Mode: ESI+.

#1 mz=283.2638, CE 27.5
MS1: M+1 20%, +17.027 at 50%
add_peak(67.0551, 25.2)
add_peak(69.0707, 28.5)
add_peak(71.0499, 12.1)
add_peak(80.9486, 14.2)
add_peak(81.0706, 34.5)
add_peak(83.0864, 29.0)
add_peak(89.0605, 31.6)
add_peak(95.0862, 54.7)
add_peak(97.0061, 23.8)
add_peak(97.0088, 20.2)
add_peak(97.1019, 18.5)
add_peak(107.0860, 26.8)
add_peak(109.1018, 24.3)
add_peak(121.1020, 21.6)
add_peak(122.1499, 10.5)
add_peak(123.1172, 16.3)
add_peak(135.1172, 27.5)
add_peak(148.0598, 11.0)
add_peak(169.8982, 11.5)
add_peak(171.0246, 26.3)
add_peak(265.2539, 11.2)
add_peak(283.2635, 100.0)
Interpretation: Composition C18H35O2+; not identified further. RT = 2054 s.
Peak assignments: m/z 283.2635 C18H35O2+ (precursor); m/z 265.2539 C18H33O+ loss of H2O; m/z 135.1172 C10H15+ loss of C8H20O2; m/z 123.1172 C9H15+ loss of C9H20O2; m/z 121.1020 C9H13+ loss of C9H22O2; m/z 109.1018 C8H13+ loss of C10H22O2; m/z 107.0860 C8H11+ loss of C10H24O2; m/z 97.1019 C7H13+ loss of C11H22O2; m/z 95.0862 C7H11+ loss of C11H24O2; m/z 83.0864 C6H11+; m/z 81.0706 C6H9+; m/z 71.0499 C4H7O+; m/z 69.0707 C5H9+; m/z 67.0551 C5H7+

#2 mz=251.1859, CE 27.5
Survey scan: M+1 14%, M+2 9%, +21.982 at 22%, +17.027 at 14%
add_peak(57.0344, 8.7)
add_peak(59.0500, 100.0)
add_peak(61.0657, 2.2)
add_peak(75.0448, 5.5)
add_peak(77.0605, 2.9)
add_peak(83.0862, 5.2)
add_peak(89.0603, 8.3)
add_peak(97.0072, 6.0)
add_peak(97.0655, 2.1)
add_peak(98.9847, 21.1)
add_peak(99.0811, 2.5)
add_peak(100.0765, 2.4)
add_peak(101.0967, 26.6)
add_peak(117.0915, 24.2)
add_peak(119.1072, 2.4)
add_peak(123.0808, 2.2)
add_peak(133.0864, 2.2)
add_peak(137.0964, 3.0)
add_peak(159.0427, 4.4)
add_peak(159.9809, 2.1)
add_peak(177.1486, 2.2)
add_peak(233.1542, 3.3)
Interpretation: C12H27O5+; most likely C12H26O5 as [M+H]+. No structure assigned. RT = 2058 s.
Ranked candidates for C12H26O5 [M+H]+: Tetrapropylene glycol, CC(O)COC(C)COC(C)COC(C)CO: 0.31; 1-[2-[2-(2-hydroxypropoxy)propoxy]propoxy]propan-2-ol, CC(O)COCC(C)OCC(C)OCC(C)O: 0.06; 3-[3-[3-(3-hydroxypropoxy)propoxy]propoxy]propan-1-ol, OCCCOCCCOCCCOCCCO: 0.05; CC(O)COC(C)COCC(C)OCC(C)O: 0.03; something else: 0.55
Peak assignments: m/z 117.0915 C6H13O2+ loss of C6H14O3; m/z 101.0967 C6H13O+ loss of C6H14O4; m/z 89.0603 C4H9O2+ loss of C8H18O3; m/z 83.0862 C6H11+ loss of C6H16O5; m/z 75.0448 C3H7O2+ loss of C9H20O3; m/z 59.0500 C3H7O+ loss of C9H20O4; m/z 57.0344 C3H5O+ loss of C9H22O4

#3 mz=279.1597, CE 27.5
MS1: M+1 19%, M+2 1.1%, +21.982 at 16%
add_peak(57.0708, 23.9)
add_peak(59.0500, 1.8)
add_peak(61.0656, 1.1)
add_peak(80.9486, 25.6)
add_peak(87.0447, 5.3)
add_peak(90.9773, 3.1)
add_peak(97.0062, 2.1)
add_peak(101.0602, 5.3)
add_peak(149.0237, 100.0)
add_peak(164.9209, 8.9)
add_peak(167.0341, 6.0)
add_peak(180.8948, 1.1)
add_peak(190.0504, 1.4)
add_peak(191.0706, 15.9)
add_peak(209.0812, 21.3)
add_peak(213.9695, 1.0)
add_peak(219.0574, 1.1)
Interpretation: C16H23O4+; most likely C16H22O4 as [M+H]+. No structure assigned. Likely class: Benzene and substituted derivatives. RT = 2063 s.
Ranked candidates for C16H22O4 [M+H]+: 2-O-pentan-2-yl 1-O-propyl benzene-1,2-dicarboxylate, CCCOC(=O)c1ccccc1C(=O)OC(C)CCC: 0.06; Dibutyl phthalate, CCCCOC(=O)c1ccccc1C(=O)OCCCC: 0.04; Diisobutyl phthalate, CC(C)COC(=O)c1ccccc1C(=O)OCC(C)C: 0.03; something else: 0.87
Peak assignments: m/z 209.0812 C11H13O4+ loss of C5H10; m/z 191.0706 C11H11O3+ loss of C5H12O; m/z 167.0341 C8H7O4+ loss of C8H16; m/z 149.0237 C8H5O3+ loss of C8H18O; m/z 101.0602 C5H9O2+ loss of C11H14O2; m/z 87.0447 C4H7O2+ loss of C12H16O2; m/z 57.0708 C4H9+

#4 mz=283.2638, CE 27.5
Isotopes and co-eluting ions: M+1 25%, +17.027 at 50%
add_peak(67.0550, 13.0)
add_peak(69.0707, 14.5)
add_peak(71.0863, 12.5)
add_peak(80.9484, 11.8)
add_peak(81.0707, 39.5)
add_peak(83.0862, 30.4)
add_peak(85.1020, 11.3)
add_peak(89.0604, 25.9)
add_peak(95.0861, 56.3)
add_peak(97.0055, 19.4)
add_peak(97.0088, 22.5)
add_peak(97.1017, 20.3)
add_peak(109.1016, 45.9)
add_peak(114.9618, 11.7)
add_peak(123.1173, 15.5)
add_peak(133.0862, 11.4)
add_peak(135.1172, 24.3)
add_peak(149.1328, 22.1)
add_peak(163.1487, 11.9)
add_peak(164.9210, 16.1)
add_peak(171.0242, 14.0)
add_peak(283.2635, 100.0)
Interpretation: Composition C18H35O2+; not identified further. RT = 2065 s.
Peak assignments: m/z 283.2635 C18H35O2+ (precursor); m/z 149.1328 C11H17+ loss of C7H18O2; m/z 135.1172 C10H15+ loss of C8H20O2; m/z 123.1173 C9H15+ loss of C9H20O2; m/z 109.1016 C8H13+ loss of C10H22O2; m/z 97.1017 C7H13+ loss of C11H22O2; m/z 95.0861 C7H11+ loss of C11H24O2; m/z 85.1020 C6H13+ loss of C12H22O2; m/z 83.0862 C6H11+; m/z 81.0707 C6H9+; m/z 71.0863 C5H11+; m/z 69.0707 C5H9+; m/z 67.0550 C5H7+

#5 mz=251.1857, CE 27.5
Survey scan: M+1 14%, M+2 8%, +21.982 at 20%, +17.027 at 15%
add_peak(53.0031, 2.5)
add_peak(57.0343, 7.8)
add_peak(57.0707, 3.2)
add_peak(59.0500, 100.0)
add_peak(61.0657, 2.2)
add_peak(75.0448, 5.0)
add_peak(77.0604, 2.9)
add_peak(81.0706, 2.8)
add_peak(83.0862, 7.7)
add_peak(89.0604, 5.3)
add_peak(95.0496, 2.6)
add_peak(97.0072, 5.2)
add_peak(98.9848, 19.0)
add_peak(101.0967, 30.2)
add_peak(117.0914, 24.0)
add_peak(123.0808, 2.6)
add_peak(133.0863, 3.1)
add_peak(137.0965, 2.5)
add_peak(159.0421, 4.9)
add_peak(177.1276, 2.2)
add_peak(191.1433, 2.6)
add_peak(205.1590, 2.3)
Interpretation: C12H27O5+; most likely C12H26O5 as [M+H]+. No structure assigned. Likely class: Organooxygen compounds. RT = 2069 s.
Ranked candidates for C12H26O5 [M+H]+: Tetrapropylene glycol, CC(O)COC(C)COC(C)COC(C)CO: 0.31; 1-[2-[2-(2-hydroxypropoxy)propoxy]propoxy]propan-2-ol, CC(O)COCC(C)OCC(C)OCC(C)O: 0.06; 3-[3-[3-(3-hydroxypropoxy)propoxy]propoxy]propan-1-ol, OCCCOCCCOCCCOCCCO: 0.05; CC(O)COC(C)COCC(C)OCC(C)O: 0.03; something else: 0.55
Peak assignments: m/z 117.0914 C6H13O2+ loss of C6H14O3; m/z 101.0967 C6H13O+ loss of C6H14O4; m/z 89.0604 C4H9O2+ loss of C8H18O3; m/z 83.0862 C6H11+ loss of C6H16O5; m/z 75.0448 C3H7O2+ loss of C9H20O3; m/z 59.0500 C3H7O+ loss of C9H20O4; m/z 57.0343 C3H5O+ loss of C9H22O4

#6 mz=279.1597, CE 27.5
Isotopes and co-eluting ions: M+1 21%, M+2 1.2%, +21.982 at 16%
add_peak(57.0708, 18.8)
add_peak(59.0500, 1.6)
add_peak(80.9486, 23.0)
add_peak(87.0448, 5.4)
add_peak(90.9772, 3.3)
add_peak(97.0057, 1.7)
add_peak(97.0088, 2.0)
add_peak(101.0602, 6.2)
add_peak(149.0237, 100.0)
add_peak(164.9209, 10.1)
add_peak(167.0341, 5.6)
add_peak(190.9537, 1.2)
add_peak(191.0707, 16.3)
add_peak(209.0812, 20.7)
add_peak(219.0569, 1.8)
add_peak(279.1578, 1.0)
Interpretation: C16H23O4+; most likely C16H22O4 as [M+H]+. No structure assigned. Likely class: Benzene and substituted derivatives. RT = 2074 s.
Ranked candidates for C16H22O4 [M+H]+: 2-O-pentan-2-yl 1-O-propyl benzene-1,2-dicarboxylate, CCCOC(=O)c1ccccc1C(=O)OC(C)CCC: 0.06; Dibutyl phthalate, CCCCOC(=O)c1ccccc1C(=O)OCCCC: 0.04; Diisobutyl phthalate, CC(C)COC(=O)c1ccccc1C(=O)OCC(C)C: 0.03; something else: 0.87
Peak assignments: m/z 279.1578 C16H23O4+ (precursor); m/z 209.0812 C11H13O4+ loss of C5H10; m/z 191.0707 C11H11O3+ loss of C5H12O; m/z 167.0341 C8H7O4+ loss of C8H16; m/z 149.0237 C8H5O3+ loss of C8H18O; m/z 101.0602 C5H9O2+ loss of C11H14O2; m/z 87.0448 C4H7O2+ loss of C12H16O2; m/z 57.0708 C4H9+

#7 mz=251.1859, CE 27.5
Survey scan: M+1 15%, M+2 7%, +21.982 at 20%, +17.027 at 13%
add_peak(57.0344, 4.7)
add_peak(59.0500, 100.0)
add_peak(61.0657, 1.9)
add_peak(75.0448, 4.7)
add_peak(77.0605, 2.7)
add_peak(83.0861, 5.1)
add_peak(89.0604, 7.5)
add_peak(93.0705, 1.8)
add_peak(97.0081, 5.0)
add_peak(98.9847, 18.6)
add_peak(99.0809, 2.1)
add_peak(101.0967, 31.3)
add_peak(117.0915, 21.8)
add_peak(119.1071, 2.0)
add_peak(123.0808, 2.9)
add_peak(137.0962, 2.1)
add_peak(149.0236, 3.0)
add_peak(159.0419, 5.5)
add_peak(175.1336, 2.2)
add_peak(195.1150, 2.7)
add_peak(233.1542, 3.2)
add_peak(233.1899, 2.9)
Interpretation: C12H27O5+; most likely C12H26O5 as [M+H]+. No structure assigned. Likely class: Organooxygen compounds. RT = 2080 s.
Ranked candidates for C12H26O5 [M+H]+: Tetrapropylene glycol, CC(O)COC(C)COC(C)COC(C)CO: 0.31; 1-[2-[2-(2-hydroxypropoxy)propoxy]propoxy]propan-2-ol, CC(O)COCC(C)OCC(C)OCC(C)O: 0.06; 3-[3-[3-(3-hydroxypropoxy)propoxy]propoxy]propan-1-ol, OCCCOCCCOCCCOCCCO: 0.05; CC(O)COC(C)COCC(C)OCC(C)O: 0.03; something else: 0.55
Peak assignments: m/z 117.0915 C6H13O2+ loss of C6H14O3; m/z 101.0967 C6H13O+ loss of C6H14O4; m/z 89.0604 C4H9O2+ loss of C8H18O3; m/z 83.0861 C6H11+ loss of C6H16O5; m/z 75.0448 C3H7O2+ loss of C9H20O3; m/z 59.0500 C3H7O+ loss of C9H20O4; m/z 57.0344 C3H5O+ loss of C9H22O4

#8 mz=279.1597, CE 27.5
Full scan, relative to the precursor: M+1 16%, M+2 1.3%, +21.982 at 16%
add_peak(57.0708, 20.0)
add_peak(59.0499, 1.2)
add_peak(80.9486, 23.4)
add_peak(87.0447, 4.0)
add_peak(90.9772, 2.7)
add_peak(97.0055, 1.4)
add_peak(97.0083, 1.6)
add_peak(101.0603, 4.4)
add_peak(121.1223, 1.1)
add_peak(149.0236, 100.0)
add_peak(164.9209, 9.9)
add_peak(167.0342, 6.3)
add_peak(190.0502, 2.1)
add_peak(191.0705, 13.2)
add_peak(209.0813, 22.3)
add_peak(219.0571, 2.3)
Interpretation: C16H23O4+; most likely C16H22O4 as [M+H]+. No structure assigned. Likely class: Benzene and substituted derivatives. RT = 2085 s.
Ranked candidates for C16H22O4 [M+H]+: 2-O-pentan-2-yl 1-O-propyl benzene-1,2-dicarboxylate, CCCOC(=O)c1ccccc1C(=O)OC(C)CCC: 0.06; Dibutyl phthalate, CCCCOC(=O)c1ccccc1C(=O)OCCCC: 0.04; Diisobutyl phthalate, CC(C)COC(=O)c1ccccc1C(=O)OCC(C)C: 0.03; something else: 0.87
Peak assignments: m/z 209.0813 C11H13O4+ loss of C5H10; m/z 191.0705 C11H11O3+ loss of C5H12O; m/z 167.0342 C8H7O4+ loss of C8H16; m/z 149.0236 C8H5O3+ loss of C8H18O; m/z 101.0603 C5H9O2+ loss of C11H14O2; m/z 57.0708 C4H9+

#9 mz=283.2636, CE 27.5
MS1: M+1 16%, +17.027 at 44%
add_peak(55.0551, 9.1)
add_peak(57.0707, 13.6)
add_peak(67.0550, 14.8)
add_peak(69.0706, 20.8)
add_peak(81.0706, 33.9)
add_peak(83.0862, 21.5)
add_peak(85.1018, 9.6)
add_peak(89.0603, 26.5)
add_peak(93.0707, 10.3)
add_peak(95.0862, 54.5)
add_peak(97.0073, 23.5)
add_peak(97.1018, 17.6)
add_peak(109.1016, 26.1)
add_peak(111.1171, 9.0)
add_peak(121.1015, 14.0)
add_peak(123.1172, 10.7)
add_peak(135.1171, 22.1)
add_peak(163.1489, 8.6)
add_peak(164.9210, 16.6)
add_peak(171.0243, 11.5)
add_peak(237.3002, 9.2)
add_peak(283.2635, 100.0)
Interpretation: Composition C18H35O2+; not identified further. RT = 2087 s.
Peak assignments: m/z 283.2635 C18H35O2+ (precursor); m/z 135.1171 C10H15+ loss of C8H20O2; m/z 123.1172 C9H15+ loss of C9H20O2; m/z 121.1015 C9H13+ loss of C9H22O2; m/z 111.1171 C8H15+ loss of C10H20O2; m/z 109.1016 C8H13+ loss of C10H22O2; m/z 97.1018 C7H13+ loss of C11H22O2; m/z 95.0862 C7H11+ loss of C11H24O2; m/z 93.0707 C7H9+ loss of C11H26O2; m/z 85.1018 C6H13+ loss of C12H22O2; m/z 83.0862 C6H11+; m/z 81.0706 C6H9+; m/z 69.0706 C5H9+; m/z 67.0550 C5H7+; m/z 57.0707 C4H9+; m/z 55.0551 C4H7+

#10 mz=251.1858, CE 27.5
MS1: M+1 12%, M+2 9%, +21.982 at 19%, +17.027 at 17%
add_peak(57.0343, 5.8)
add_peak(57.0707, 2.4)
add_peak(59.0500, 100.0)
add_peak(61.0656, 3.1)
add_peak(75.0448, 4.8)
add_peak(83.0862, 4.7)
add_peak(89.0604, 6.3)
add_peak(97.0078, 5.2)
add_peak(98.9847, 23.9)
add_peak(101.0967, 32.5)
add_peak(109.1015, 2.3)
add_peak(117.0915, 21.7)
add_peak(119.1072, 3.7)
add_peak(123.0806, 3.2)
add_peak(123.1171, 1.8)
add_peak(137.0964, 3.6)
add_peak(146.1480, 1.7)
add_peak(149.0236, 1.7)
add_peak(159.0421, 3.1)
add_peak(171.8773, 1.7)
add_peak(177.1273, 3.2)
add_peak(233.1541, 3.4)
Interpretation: C12H27O5+; most likely C12H26O5 as [M+H]+. No structure assigned. Likely class: Organooxygen compounds. RT = 2091 s.
Ranked candidates for C12H26O5 [M+H]+: Tetrapropylene glycol, CC(O)COC(C)COC(C)COC(C)CO: 0.31; 1-[2-[2-(2-hydroxypropoxy)propoxy]propoxy]propan-2-ol, CC(O)COCC(C)OCC(C)OCC(C)O: 0.06; 3-[3-[3-(3-hydroxypropoxy)propoxy]propoxy]propan-1-ol, OCCCOCCCOCCCOCCCO: 0.05; CC(O)COC(C)COCC(C)OCC(C)O: 0.03; something else: 0.55
Peak assignments: m/z 117.0915 C6H13O2+ loss of C6H14O3; m/z 101.0967 C6H13O+ loss of C6H14O4; m/z 89.0604 C4H9O2+ loss of C8H18O3; m/z 83.0862 C6H11+ loss of C6H16O5; m/z 75.0448 C3H7O2+ loss of C9H20O3; m/z 59.0500 C3H7O+ loss of C9H20O4; m/z 57.0343 C3H5O+ loss of C9H22O4

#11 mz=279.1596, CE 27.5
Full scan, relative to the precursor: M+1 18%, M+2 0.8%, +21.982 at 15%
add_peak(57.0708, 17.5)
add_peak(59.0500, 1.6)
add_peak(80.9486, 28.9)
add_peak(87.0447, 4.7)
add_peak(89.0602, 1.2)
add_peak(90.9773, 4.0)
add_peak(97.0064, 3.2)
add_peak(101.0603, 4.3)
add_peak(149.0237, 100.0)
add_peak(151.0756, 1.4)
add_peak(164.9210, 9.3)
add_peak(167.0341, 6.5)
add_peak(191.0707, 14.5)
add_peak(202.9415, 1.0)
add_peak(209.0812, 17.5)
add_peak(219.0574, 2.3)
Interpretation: C16H23O4+; most likely C16H22O4 as [M+H]+. No structure assigned. Likely class: Benzene and substituted derivatives. RT = 2096 s.
Ranked candidates for C16H22O4 [M+H]+: 2-O-pentan-2-yl 1-O-propyl benzene-1,2-dicarboxylate, CCCOC(=O)c1ccccc1C(=O)OC(C)CCC: 0.05; Dibutyl phthalate, CCCCOC(=O)c1ccccc1C(=O)OCCCC: 0.04; Diisobutyl phthalate, CC(C)COC(=O)c1ccccc1C(=O)OCC(C)C: 0.03; something else: 0.88
Peak assignments: m/z 209.0812 C11H13O4+ loss of C5H10; m/z 191.0707 C11H11O3+ loss of C5H12O; m/z 167.0341 C8H7O4+ loss of C8H16; m/z 149.0237 C8H5O3+ loss of C8H18O; m/z 101.0603 C5H9O2+ loss of C11H14O2; m/z 87.0447 C4H7O2+ loss of C12H16O2; m/z 57.0708 C4H9+

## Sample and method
Organism or sample type: Homo sapiens
Instrument: Thermo Q Exactive Orbitrap
Preparation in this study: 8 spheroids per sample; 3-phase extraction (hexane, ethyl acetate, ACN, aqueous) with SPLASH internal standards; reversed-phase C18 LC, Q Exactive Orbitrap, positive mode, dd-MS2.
Treatment: adipogenic differentiation cocktail
Strain: TERT-hWA
Method: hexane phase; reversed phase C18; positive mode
Extract: hexane phase
Material: Adipocyte spheroids
Time: day 12
Data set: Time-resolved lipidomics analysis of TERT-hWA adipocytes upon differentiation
